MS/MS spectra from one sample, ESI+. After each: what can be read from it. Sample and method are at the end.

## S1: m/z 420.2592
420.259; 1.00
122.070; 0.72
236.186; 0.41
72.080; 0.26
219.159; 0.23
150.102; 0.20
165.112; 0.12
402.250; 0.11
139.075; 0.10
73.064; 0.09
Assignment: C21H34N5O4+; most likely C21H33N5O4 as [M+H]+. No structure assigned. Likely class: Diazinanes. (p = 0.91). tR 590 s.
Peaks: 420.259 C21H34N5O4+ precursor; 236.186 C12H22N5+; 219.159 C12H19N4+; 165.112 C8H13N4+; 150.102 C8H12N3+; 139.075 C8H11O2+; 122.070 C6H8N3+; 73.064 C4H9O+; 72.080 C4H10N+

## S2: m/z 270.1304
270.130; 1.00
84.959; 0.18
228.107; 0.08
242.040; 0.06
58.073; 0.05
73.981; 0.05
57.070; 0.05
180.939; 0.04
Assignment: Unassigned. tR 600 s.

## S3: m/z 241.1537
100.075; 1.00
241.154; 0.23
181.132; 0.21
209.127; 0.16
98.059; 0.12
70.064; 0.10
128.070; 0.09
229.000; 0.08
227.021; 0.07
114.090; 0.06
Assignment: Composition C12H21N2O3+; not identified further. Likely class: Carboxylic acids and derivatives. (p = 0.98). tR 591 s.
Peaks: 241.154 C12H21N2O3+ precursor; 209.127 C11H17N2O2+ (CH4O lost); 181.132 C10H17N2O+ (C2H4O2 lost); 128.070 C6H10NO2+; 114.090 C6H12NO+; 100.075 C5H10NO+; 98.059 C5H8NO+; 70.064 C4H8N+
Possible structures for C12H20N2O3 [M+H]+ (probability): Methylcordysinin A, COC1CCC2C(=O)NC(CC(C)C)C(=O)N12 (0.28); Gallaecimonamide B, COC12CCCN1C(=O)C(CC(C)C)NC2=O (0.28); something else (0.44)

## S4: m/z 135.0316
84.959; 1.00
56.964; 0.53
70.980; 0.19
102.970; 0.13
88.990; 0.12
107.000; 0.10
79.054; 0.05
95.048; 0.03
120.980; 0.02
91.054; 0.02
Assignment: Unknown. tR 583 s.

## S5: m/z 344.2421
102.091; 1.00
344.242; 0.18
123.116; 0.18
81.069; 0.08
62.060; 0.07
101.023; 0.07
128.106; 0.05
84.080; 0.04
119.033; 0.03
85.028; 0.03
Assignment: C18H34NO5+; most likely C18H33NO5 as [M+H]+. No structure assigned. (p = 0.96). tR 599 s.
Peaks: 344.242 C18H34NO5+ precursor; 128.106 C7H14NO+; 123.116 C9H15+; 102.091 C5H12NO+; 101.023 C4H5O3+; 84.080 C5H10N+; 81.069 C6H9+; 62.060 C2H8NO+

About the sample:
Organism or sample type: Homo sapiens
Mass spectrometer: Orbitrap Fusion Lumos
Sample: group: suite 2 material C; extract: cold ethanol protein precipitation; method: C18 HSS T3, positive mode; material: plasma (NIST RM 8231 suite)
Dataset: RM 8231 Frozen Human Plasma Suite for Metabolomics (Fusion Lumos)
